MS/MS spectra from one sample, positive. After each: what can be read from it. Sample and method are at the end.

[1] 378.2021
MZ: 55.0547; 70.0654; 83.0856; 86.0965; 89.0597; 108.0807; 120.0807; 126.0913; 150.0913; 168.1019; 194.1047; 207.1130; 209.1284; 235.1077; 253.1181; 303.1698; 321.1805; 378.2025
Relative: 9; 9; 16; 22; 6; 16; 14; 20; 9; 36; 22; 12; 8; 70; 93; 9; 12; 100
Ion formula probably C19H28N3O5+. Observed at 184 s.
Annotated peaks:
- 378.2025 C19H28N3O5+ precursor
- 321.1805 C17H25N2O4+ loss of C2H3NO
- 303.1698 C17H23N2O3+ loss of C2H5NO2
- 253.1181 C12H17N2O4+ loss of C7H11NO
- 235.1077 C12H15N2O3+ loss of C7H13NO2
- 209.1284 C11H17N2O2+ loss of C8H11NO3
- 207.1130 C11H15N2O2+ loss of C8H13NO3
- 194.1047 C10H14N2O2+•
- 168.1019 C9H14NO2+
- 150.0913 C9H12NO+
- 126.0913 C7H12NO+
- 120.0807 C8H10N+
- 108.0807 C7H10N+
- 86.0965 C5H12N+
- 83.0856 C6H11+
- 70.0654 C4H8N+
- 55.0547 C4H7+

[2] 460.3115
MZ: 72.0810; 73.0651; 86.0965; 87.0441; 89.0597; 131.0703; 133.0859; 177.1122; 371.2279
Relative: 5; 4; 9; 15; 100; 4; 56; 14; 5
Likely formula C20H42O10 ([M+NH4]+, ion C20H46NO10+). Observed at 185 s.
Chance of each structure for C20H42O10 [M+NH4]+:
- OCCOCCOCCOCCOCCCCOCCOCCOCCOCCO (0.48)
- PEG-10EO, CCOCCOCCOCCOCCOCCOCCOCCOCCOCCO (0.08)
- none of these (0.44)
Annotated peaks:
- 371.2279 C16H35O9+ loss of C4H11NO
- 177.1122 C8H17O4+
- 131.0703 C6H11O3+
- 89.0597 C4H9O2+
- 87.0441 C4H7O2+
- 73.0651 C4H9O+

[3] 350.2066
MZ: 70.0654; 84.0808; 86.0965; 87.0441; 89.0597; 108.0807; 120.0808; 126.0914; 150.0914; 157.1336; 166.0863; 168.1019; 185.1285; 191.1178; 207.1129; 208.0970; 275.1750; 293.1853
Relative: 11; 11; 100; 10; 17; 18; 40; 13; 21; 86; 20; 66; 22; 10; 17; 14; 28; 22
Likely formula C18H27N3O4 ([M+H]+, ion C18H28N3O4+). Observed at 188 s.
Chance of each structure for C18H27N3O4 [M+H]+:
- Leu-Ala-Phe, CC(C)CC(N)C(=O)NC(C)C(=O)NC(Cc1ccccc1)C(=O)O (0.19)
- Ala-Leu-Phe, CC(C)CC(NC(=O)C(C)N)C(=O)NC(Cc1ccccc1)C(=O)O (0.13)
- Ile-Ala-Phe, CCC(C)C(N)C(=O)NC(C)C(=O)NC(Cc1ccccc1)C(=O)O (0.05)
- Leu-Phe-Ala, CC(C)CC(N)C(=O)NC(Cc1ccccc1)C(=O)NC(C)C(=O)O (0.05)
- Ala-Ile-Phe, CCC(C)C(NC(=O)C(C)N)C(=O)NC(Cc1ccccc1)C(=O)O (0.04)
- none of these (0.54)
Annotated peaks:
- 293.1853 C16H25N2O3+ loss of C2H3NO
- 275.1750 C16H23N2O2+ loss of C2H5NO2
- 208.0970 C11H14NO3+ loss of C7H14N2O
- 207.1129 C11H15N2O2+ loss of C7H13NO2
- 191.1178 C11H15N2O+ loss of C7H13NO3
- 185.1285 C9H17N2O2+ loss of C9H11NO2
- 168.1019 C9H14NO2+ loss of C9H14N2O2
- 166.0863 C9H12NO2+ loss of C9H16N2O2
- 157.1336 C8H17N2O+ loss of C10H11NO3
- 150.0914 C9H12NO+
- 126.0914 C7H12NO+
- 120.0808 C8H10N+
- 108.0807 C7H10N+
- 87.0441 C4H7O2+
- 86.0965 C5H12N+
- 84.0808 C5H10N+
- 70.0654 C4H8N+

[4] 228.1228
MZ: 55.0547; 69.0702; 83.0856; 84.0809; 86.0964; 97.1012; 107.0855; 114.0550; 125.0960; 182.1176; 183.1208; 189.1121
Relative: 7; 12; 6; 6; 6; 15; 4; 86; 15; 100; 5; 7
Likely formula C11H17NO4 ([M+H]+, ion C11H18NO4+). Likely class: Carboxylic acids and derivatives. Observed at 190 s.
Chance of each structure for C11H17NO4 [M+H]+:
- 2-(2,6-dioxopiperidin-1-yl)-4-methylpentanoic acid, CC(C)CC(C(=O)O)N1C(=O)CCCC1=O (0.14)
- 2-(2,6-dioxopiperidin-1-yl)-3-methylpentanoic acid, CCC(C)C(C(=O)O)N1C(=O)CCCC1=O (0.14)
- 2-(2,6-dioxopiperidin-1-yl)hexanoic acid, CCCCC(C(=O)O)N1C(=O)CCCC1=O (0.08)
- none of these (0.64)
Annotated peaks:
- 189.1121 C9H17O4+ loss of C2HN
- 182.1176 C10H16NO2+ loss of CH2O2
- 125.0960 C8H13O+ loss of C3H5NO3
- 114.0550 C5H8NO2+ loss of C6H10O2
- 107.0855 C8H11+ loss of C3H7NO4
- 97.1012 C7H13+ loss of C4H5NO4
- 86.0964 C5H12N+ loss of C6H6O4
- 84.0809 C5H10N+ loss of C6H8O4
- 83.0856 C6H11+ loss of C5H7NO4
- 69.0702 C5H9+ loss of C6H9NO4
- 55.0547 C4H7+ loss of C7H11NO4

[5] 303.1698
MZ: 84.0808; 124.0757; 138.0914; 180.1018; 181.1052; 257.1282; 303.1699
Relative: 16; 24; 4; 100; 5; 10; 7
Ion formula probably C17H23N2O3+. Observed at 194 s.
Annotated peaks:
- 303.1699 C17H23N2O3+ precursor
- 257.1282 C15H17N2O2+ loss of C2H6O
- 180.1018 C10H14NO2+ loss of C7H9NO
- 138.0914 C8H12NO+ loss of C9H11NO2
- 124.0757 C7H10NO+ loss of C10H13NO2
- 84.0808 C5H10N+

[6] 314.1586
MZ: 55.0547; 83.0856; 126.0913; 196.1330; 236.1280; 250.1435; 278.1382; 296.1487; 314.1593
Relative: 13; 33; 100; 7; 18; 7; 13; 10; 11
Composition C15H24NO6+; not identified further. Observed at 195 s.
Annotated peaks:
- 314.1593 C15H24NO6+ precursor
- 296.1487 C15H22NO5+ loss of H2O
- 278.1382 C15H20NO4+ loss of 2 H2O
- 250.1435 C14H20NO3+ loss of CH2O2 + H2O
- 236.1280 C13H18NO3+ loss of C2H6O3
- 196.1330 C11H18NO2+ loss of C4H6O4
- 126.0913 C7H12NO+ loss of C8H12O5
- 83.0856 C6H11+
- 55.0547 C4H7+

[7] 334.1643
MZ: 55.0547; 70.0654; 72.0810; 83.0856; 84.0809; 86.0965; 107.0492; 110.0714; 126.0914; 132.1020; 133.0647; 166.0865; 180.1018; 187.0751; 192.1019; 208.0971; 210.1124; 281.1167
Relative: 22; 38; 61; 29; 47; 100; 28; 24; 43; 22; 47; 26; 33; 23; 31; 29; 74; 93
Composition C18H24NO5+; not identified further. Observed at 195 s.
Annotated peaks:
- 281.1167 C18H17O3+ loss of 2 H2O + NH3
- 210.1124 C11H16NO3+ loss of C7H8O2
- 208.0971 C11H14NO3+ loss of C7H10O2
- 192.1019 C11H14NO2+ loss of C7H10O3
- 187.0751 C12H11O2+ loss of C6H13NO3
- 180.1018 C10H14NO2+ loss of C8H10O3
- 166.0865 C9H12NO2+ loss of C9H12O3
- 133.0647 C9H9O+
- 107.0492 C7H7O+
- 83.0856 C6H11+
- 55.0547 C4H7+

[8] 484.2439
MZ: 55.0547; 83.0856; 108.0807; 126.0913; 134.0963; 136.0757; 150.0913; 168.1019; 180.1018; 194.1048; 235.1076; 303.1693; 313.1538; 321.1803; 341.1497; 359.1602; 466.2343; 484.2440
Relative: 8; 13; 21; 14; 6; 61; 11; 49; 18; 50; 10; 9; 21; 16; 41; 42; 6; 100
Composition C26H34N3O6+; not identified further. Observed at 200 s.
Annotated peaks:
- 484.2440 C26H34N3O6+ precursor
- 466.2343 C26H32N3O5+ loss of H2O
- 359.1602 C19H23N2O5+ loss of C7H11NO
- 341.1497 C19H21N2O4+ loss of C7H13NO2
- 321.1803 C17H25N2O4+ loss of C9H9NO2
- 313.1538 C18H21N2O3+ loss of C8H13NO3
- 303.1693 C17H23N2O3+ loss of C9H11NO3
- 235.1076 C12H15N2O3+
- 194.1048 C10H14N2O2+•
- 180.1018 C10H14NO2+
- 168.1019 C9H14NO2+
- 150.0913 C9H12NO+
- 136.0757 C8H10NO+
- 134.0963 C9H12N+
- 126.0913 C7H12NO+
- 108.0807 C7H10N+
- 83.0856 C6H11+
- 55.0547 C4H7+

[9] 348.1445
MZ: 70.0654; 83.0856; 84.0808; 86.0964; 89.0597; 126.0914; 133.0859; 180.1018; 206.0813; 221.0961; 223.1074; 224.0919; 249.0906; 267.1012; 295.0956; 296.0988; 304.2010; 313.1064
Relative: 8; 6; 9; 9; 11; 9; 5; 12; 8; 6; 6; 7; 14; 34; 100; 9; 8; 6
Likely formula C18H18O6 ([M+NH4]+, ion C18H22NO6+). Observed at 204 s.
Annotated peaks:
- 313.1064 C18H17O5+ loss of H2O + NH3
- 295.0956 C18H15O4+ loss of 2 H2O + NH3
- 267.1012 C17H15O3+ loss of CH7NO3
- 249.0906 C17H13O2+ loss of CH9NO4
- 224.0919 C11H14NO4+ loss of C7H8O2
- 221.0961 C16H13O+ loss of C2H9NO5
- 206.0813 C11H12NO3+ loss of C7H10O3
- 180.1018 C10H14NO2+ loss of C8H8O4
- 89.0597 C4H9O2+
- 83.0856 C6H11+

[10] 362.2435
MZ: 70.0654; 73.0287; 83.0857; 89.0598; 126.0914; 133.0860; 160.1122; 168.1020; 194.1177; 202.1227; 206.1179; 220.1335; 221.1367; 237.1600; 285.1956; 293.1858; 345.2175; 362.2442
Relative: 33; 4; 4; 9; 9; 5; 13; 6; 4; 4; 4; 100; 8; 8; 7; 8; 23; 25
Ion C20H32N3O3+; neutral C20H31N3O3, RDBE 7; structure open. Observed at 211 s.
Annotated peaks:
- 362.2442 C20H32N3O3+ precursor
- 345.2175 C20H29N2O3+ loss of NH3
- 293.1858 C16H25N2O3+ loss of C4H7N
- 285.1956 C18H25N2O+ loss of C2H7NO2
- 237.1600 C13H21N2O2+ loss of C7H11NO
- 220.1335 C13H18NO2+ loss of C7H14N2O
- 206.1179 C12H16NO2+ loss of C8H16N2O
- 202.1227 C13H16NO+ loss of C7H16N2O2
- 194.1177 C11H16NO2+ loss of C9H16N2O
- 168.1020 C9H14NO2+ loss of C11H18N2O
- 160.1122 C11H14N+
- 126.0914 C7H12NO+
- 83.0857 C6H11+
- 73.0287 C3H5O2+
- 70.0654 C4H8N+

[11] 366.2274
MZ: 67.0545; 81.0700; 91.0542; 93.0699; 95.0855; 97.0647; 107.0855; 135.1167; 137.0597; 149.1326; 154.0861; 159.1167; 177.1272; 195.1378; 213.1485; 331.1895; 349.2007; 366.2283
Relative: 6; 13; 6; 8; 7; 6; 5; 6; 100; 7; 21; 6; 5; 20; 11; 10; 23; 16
Composition C20H32NO5+; not identified further. Observed at 221 s.
Annotated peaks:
- 366.2283 C20H32NO5+ precursor
- 349.2007 C20H29O5+ loss of NH3
- 331.1895 C20H27O4+ loss of H2O + NH3
- 213.1485 C12H21O3+ loss of C8H11NO2
- 195.1378 C12H19O2+ loss of C8H13NO3
- 177.1272 C12H17O+ loss of C8H15NO4
- 159.1167 C12H15+
- 154.0861 C8H12NO2+
- 149.1326 C11H17+
- 137.0597 C8H9O2+
- 135.1167 C10H15+
- 107.0855 C8H11+
- 97.0647 C6H9O+
- 95.0855 C7H11+
- 93.0699 C7H9+
- 91.0542 C7H7+
- 81.0700 C6H9+
- 67.0545 C5H7+

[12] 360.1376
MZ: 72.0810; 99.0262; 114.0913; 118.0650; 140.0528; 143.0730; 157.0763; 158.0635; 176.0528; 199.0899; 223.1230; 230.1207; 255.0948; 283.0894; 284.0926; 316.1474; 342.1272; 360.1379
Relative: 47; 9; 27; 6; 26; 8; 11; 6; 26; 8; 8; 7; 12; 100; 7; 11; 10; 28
Likely formula C18H21N3O3S ([M+H]+, ion C18H22N3O3S+). Observed at 227 s.
Annotated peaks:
- 360.1379 C18H22N3O3S+ precursor
- 342.1272 C18H20N3O2S+ loss of H2O
- 316.1474 C17H22N3OS+ loss of CO2
- 283.0894 C16H15N2OS+ loss of C2H7NO2
- 255.0948 C15H15N2S+ loss of C3H7NO3
- 223.1230 C15H15N2+ loss of C3H7NO3S
- 199.0899 C9H15N2OS+ loss of C9H7NO2
- 176.0528 C10H10NS+ loss of C8H12N2O3
- 158.0635 C7H12NOS+
- 157.0763 C10H9N2+
- 140.0528 C7H10NS+
- 118.0650 C8H8N+
- 114.0913 C6H12NO+
- 99.0262 C5H7S+
- 72.0810 C4H10N+

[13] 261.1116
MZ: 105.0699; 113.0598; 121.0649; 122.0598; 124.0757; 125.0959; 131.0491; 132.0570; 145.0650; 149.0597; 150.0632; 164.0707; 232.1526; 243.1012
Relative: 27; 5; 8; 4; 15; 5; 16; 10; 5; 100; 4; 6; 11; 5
Composition C15H17O4+; not identified further. Likely class: Prenol lipids. Observed at 230 s.
Annotated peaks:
- 243.1012 C15H15O3+ loss of H2O
- 149.0597 C9H9O2+ loss of C6H8O2
- 145.0650 C10H9O+ loss of C5H8O3
- 132.0570 C9H8O+•
- 131.0491 C9H7O+ loss of C6H10O3
- 125.0959 C8H13O+ loss of C7H4O3
- 121.0649 C8H9O+ loss of C7H8O3
- 113.0598 C6H9O2+ loss of C9H8O2
- 105.0699 C8H9+ loss of C7H8O4

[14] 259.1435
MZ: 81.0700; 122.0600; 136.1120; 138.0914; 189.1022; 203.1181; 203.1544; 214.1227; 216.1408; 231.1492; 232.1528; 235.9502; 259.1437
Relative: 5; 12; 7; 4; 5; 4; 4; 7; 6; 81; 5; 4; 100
Composition C15H19N2O2+; not identified further. Observed at 232 s.
Annotated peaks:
- 259.1437 C15H19N2O2+ precursor
- 231.1492 C14H19N2O+ loss of CO
- 214.1227 C14H16NO+ loss of CH3NO
- 203.1544 C13H19N2+ loss of C2O2
- 203.1181 C12H15N2O+ loss of C3H4O
- 189.1022 C11H13N2O+ loss of C4H6O
- 138.0914 C8H12NO+ loss of C7H7NO
- 136.1120 C9H14N+ loss of C6H5NO2
- 122.0600 C7H8NO+ loss of C8H11NO
- 81.0700 C6H9+ loss of C9H10N2O2

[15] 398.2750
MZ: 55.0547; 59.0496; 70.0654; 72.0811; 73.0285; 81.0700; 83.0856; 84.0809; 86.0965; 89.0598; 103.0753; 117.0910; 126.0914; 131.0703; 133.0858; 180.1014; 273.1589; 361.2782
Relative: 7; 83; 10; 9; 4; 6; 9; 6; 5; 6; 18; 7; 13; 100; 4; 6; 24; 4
Likely formula C18H36O8 ([M+NH4]+, ion C18H40NO8+). Observed at 232 s.
Chance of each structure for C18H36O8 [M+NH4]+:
- CC(O)COC(C)COC(C)COC(C)COC(C)COC(C)C(=O)O (in silico) (0.13)
- CC(O)COC(C)COC(C)COC(C)C(=O)OC(C)COC(C)CO (0.08)
- none of these (0.79)
Annotated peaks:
- 180.1014 C10H14NO2+
- 131.0703 C6H11O3+
- 117.0910 C6H13O2+
- 103.0753 C5H11O2+
- 89.0598 C4H9O2+
- 83.0856 C6H11+
- 81.0700 C6H9+
- 73.0285 C3H5O2+
- 59.0496 C3H7O+
- 55.0547 C4H7+

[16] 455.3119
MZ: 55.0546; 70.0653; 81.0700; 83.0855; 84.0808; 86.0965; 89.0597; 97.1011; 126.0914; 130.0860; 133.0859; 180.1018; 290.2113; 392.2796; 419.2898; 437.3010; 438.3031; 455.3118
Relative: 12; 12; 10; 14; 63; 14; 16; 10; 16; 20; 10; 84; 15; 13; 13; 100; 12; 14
Composition C24H43N2O6+; not identified further. Observed at 235 s.
Annotated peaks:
- 455.3118 C24H43N2O6+ precursor
- 437.3010 C24H41N2O5+ loss of H2O
- 419.2898 C24H39N2O4+ loss of 2 H2O
- 392.2796 C23H38NO4+ loss of CH5NO2
- 290.2113 C18H28NO2+ loss of C6H15NO4
- 180.1018 C10H14NO2+
- 130.0860 C6H12NO2+
- 126.0914 C7H12NO+
- 97.1011 C7H13+
- 86.0965 C5H12N+
- 84.0808 C5H10N+
- 83.0855 C6H11+
- 81.0700 C6H9+
- 70.0653 C4H8N+
- 55.0546 C4H7+

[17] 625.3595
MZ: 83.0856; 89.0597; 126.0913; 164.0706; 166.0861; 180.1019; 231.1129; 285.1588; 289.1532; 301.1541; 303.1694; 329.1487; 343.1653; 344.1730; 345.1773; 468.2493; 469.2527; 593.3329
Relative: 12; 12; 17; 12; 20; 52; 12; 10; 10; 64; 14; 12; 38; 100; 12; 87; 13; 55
Likely formula C34H48N4O7 ([M+H]+, ion C34H49N4O7+). Likely class: Tetrapyrroles and derivatives. Observed at 240 s.
Annotated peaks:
- 593.3329 C33H45N4O6+ loss of CH4O
- 468.2493 C26H34N3O5+ loss of C8H15NO2
- 344.1730 C19H24N2O4+•
- 343.1653 C19H23N2O4+
- 329.1487 C18H21N2O4+
- 303.1694 C17H23N2O3+
- 301.1541 C17H21N2O3+
- 285.1588 C17H21N2O2+
- 231.1129 C13H15N2O2+
- 180.1019 C10H14NO2+
- 166.0861 C9H12NO2+
- 164.0706 C9H10NO2+
- 126.0913 C7H12NO+
- 83.0856 C6H11+

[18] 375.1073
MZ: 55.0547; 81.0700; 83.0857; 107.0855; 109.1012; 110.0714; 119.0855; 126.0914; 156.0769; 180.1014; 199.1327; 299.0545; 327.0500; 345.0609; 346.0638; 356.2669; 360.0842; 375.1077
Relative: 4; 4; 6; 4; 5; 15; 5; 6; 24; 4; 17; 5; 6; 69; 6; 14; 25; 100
Likely formula C19H18O8 ([M+H]+, ion C19H19O8+). Observed at 246 s.
Annotated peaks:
- 375.1077 C19H19O8+ precursor
- 360.0842 C18H16O8+•
- 345.0609 C17H13O8+ loss of C2H6
- 327.0500 C17H11O7+ loss of C2H8O
- 299.0545 C16H11O6+ loss of C3H8O2
- 119.0855 C9H11+
- 109.1012 C8H13+
- 107.0855 C8H11+
- 83.0857 C6H11+
- 81.0700 C6H9+
- 55.0547 C4H7+

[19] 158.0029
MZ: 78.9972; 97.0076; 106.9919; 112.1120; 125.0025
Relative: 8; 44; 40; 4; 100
Unknown. Observed at 249 s.

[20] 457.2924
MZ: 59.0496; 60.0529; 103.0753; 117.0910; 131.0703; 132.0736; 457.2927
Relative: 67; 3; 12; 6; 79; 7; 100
Composition C26H42NaO5+; not identified further. This ion alone may not settle the call. Observed at 253 s.
Annotated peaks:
- 457.2927 C26H42NaO5+ precursor
- 131.0703 C6H11O3+
- 117.0910 C6H13O2+
- 103.0753 C5H11O2+
- 59.0496 C3H7O+

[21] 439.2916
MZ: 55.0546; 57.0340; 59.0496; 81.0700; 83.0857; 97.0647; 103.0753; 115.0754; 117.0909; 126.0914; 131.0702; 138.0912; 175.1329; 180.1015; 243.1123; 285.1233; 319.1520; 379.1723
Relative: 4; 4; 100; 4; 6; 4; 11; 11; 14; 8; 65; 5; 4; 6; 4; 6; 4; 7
Likely formula C21H42O9 ([M+H]+, ion C21H43O9+). Likely class: Organooxygen compounds. Observed at 254 s.
Chance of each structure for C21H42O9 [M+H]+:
- CC(O)COC(C)COC(C)COC(C)COC(C)COC(C)COC(C)C(=O)O (in silico) (0.17)
- CC(O)COC(C)COC(C)COC(C)COC(C)COC(C)COCCC(=O)O (0.08)
- none of these (0.75)
Annotated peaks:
- 175.1329 C9H19O3+
- 131.0702 C6H11O3+
- 117.0909 C6H13O2+
- 115.0754 C6H11O2+
- 103.0753 C5H11O2+
- 97.0647 C6H9O+
- 83.0857 C6H11+
- 81.0700 C6H9+
- 59.0496 C3H7O+
- 57.0340 C3H5O+
- 55.0546 C4H7+

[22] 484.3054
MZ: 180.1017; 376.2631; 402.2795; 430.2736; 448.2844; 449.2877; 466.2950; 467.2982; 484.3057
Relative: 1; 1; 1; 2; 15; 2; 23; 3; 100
Composition C29H42NO5+; not identified further. Observed at 256 s.
Annotated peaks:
- 484.3057 C29H42NO5+ precursor
- 466.2950 C29H40NO4+ loss of H2O
- 448.2844 C29H38NO3+ loss of 2 H2O
- 430.2736 C29H36NO2+ loss of 3 H2O
- 402.2795 C28H36NO+ loss of CH6O4
- 376.2631 C26H34NO+ loss of C3H8O4
- 180.1017 C10H14NO2+

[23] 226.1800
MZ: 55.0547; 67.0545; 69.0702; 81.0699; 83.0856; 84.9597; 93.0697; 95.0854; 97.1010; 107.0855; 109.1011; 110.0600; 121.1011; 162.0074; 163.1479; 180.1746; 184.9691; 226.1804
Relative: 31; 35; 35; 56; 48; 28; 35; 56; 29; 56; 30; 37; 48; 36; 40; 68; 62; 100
Composition C13H24NO2+; not identified further. Observed at 260 s.
Annotated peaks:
- 226.1804 C13H24NO2+ precursor
- 180.1746 C12H22N+ loss of CH2O2
- 163.1479 C12H19+ loss of CH5NO2
- 121.1011 C9H13+ loss of C4H11NO2
- 110.0600 C6H8NO+ loss of C7H16O
- 109.1011 C8H13+ loss of C5H11NO2
- 107.0855 C8H11+ loss of C5H13NO2
- 97.1010 C7H13+ loss of C6H11NO2
- 95.0854 C7H11+ loss of C6H13NO2
- 93.0697 C7H9+ loss of C6H15NO2
- 83.0856 C6H11+ loss of C7H13NO2
- 81.0699 C6H9+ loss of C7H15NO2
- 69.0702 C5H9+ loss of C8H15NO2
- 67.0545 C5H7+ loss of C8H17NO2
- 55.0547 C4H7+ loss of C9H17NO2

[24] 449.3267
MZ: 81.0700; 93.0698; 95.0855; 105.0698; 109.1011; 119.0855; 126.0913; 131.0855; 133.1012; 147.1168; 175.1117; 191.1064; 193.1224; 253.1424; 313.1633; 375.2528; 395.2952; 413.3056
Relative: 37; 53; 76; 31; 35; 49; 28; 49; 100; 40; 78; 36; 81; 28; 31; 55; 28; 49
Composition C27H45O5+; not identified further. Likely class: Steroids and steroid derivatives. Observed at 269 s.
Annotated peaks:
- 413.3056 C27H41O3+ loss of 2 H2O
- 395.2952 C27H39O2+ loss of 3 H2O
- 375.2528 C23H35O4+ loss of C4H10O
- 253.1424 C14H21O4+ loss of C13H24O
- 193.1224 C12H17O2+
- 191.1064 C12H15O2+
- 175.1117 C12H15O+
- 147.1168 C11H15+
- 131.0855 C10H11+
- 119.0855 C9H11+
- 109.1011 C8H13+
- 105.0698 C8H9+
- 95.0855 C7H11+
- 93.0698 C7H9+
- 81.0700 C6H9+

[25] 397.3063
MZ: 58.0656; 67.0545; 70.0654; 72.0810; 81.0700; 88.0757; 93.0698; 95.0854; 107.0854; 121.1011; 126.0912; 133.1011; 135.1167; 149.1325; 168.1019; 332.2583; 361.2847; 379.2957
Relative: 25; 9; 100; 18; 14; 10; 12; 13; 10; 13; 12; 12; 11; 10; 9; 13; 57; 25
Likely formula C22H40N2O4 ([M+H]+, ion C22H41N2O4+). Observed at 276 s.
Annotated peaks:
- 379.2957 C22H39N2O3+ loss of H2O
- 361.2847 C22H37N2O2+ loss of 2 H2O
- 332.2583 C21H34NO2+ loss of CH7NO2
- 168.1019 C9H14NO2+
- 149.1325 C11H17+
- 135.1167 C10H15+
- 126.0912 C7H12NO+
- 121.1011 C9H13+
- 107.0854 C8H11+
- 95.0854 C7H11+
- 93.0698 C7H9+
- 88.0757 C4H10NO+
- 81.0700 C6H9+
- 72.0810 C4H10N+
- 70.0654 C4H8N+
- 67.0545 C5H7+
- 58.0656 C3H8N+

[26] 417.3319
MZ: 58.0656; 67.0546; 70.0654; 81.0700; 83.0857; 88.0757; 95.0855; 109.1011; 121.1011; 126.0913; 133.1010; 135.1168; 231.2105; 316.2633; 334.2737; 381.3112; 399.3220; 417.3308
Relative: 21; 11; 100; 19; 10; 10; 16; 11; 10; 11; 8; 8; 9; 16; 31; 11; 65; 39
Ion formula probably C22H45N2O5+. This ion alone may not settle the call. Observed at 278 s.
Annotated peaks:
- 417.3308 C22H45N2O5+ precursor
- 399.3220 C22H43N2O4+ loss of H2O
- 381.3112 C22H41N2O3+ loss of 2 H2O
- 334.2737 C21H36NO2+ loss of CH9NO3
- 316.2633 C21H34NO+ loss of CH11NO4
- 135.1168 C10H15+
- 126.0913 C7H12NO+
- 121.1011 C9H13+
- 109.1011 C8H13+
- 95.0855 C7H11+
- 88.0757 C4H10NO+
- 83.0857 C6H11+
- 81.0700 C6H9+
- 70.0654 C4H8N+
- 67.0546 C5H7+
- 58.0656 C3H8N+

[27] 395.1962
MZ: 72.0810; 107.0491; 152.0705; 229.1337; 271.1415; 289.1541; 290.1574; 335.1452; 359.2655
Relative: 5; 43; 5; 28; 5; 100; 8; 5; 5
Likely formula C23H26N2O4 ([M+H]+, ion C23H27N2O4+). Observed at 283 s.
Annotated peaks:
- 289.1541 C16H21N2O3+ loss of C7H6O
- 229.1337 C14H17N2O+ loss of C9H10O3
- 152.0705 C8H10NO2+
- 107.0491 C7H7O+
- 72.0810 C4H10N+

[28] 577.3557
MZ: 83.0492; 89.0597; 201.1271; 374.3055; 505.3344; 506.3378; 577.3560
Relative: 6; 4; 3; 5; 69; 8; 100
Likely formula C27H54O11 ([M+Na]+, ion C27H54NaO11+). This ion alone may not settle the call. Observed at 292 s.
Annotated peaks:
- 577.3560 C27H54NaO11+ precursor
- 505.3344 C24H50NaO9+ loss of C3H4O2
- 201.1271 C14H17O+
- 89.0597 C4H9O2+
- 83.0492 C5H7O+

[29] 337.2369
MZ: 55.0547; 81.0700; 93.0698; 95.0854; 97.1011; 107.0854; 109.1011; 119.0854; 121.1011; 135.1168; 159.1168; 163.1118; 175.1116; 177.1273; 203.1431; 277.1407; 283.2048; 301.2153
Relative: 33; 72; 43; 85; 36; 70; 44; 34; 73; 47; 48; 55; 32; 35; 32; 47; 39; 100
Precursor ion composition C20H33O4+; no structure assigned. Observed at 297 s.
Annotated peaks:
- 301.2153 C20H29O2+ loss of 2 H2O
- 283.2048 C20H27O+ loss of 3 H2O
- 203.1431 C14H19O+ loss of C6H14O3
- 177.1273 C12H17O+ loss of C8H16O3
- 175.1116 C12H15O+ loss of C8H18O3
- 163.1118 C11H15O+ loss of C9H18O3
- 159.1168 C12H15+ loss of C8H18O4
- 135.1168 C10H15+
- 121.1011 C9H13+
- 119.0854 C9H11+
- 109.1011 C8H13+
- 107.0854 C8H11+
- 97.1011 C7H13+
- 95.0854 C7H11+
- 93.0698 C7H9+
- 81.0700 C6H9+
- 55.0547 C4H7+

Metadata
Source: Homo sapiens
MS platform: Q Exactive
Study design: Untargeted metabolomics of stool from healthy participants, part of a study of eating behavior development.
Clinical group: healthy
Method: C18 RP-UHPLC, Q Exactive, positive mode
Extract: ethanol-water (9:1)
Material: stool
Study: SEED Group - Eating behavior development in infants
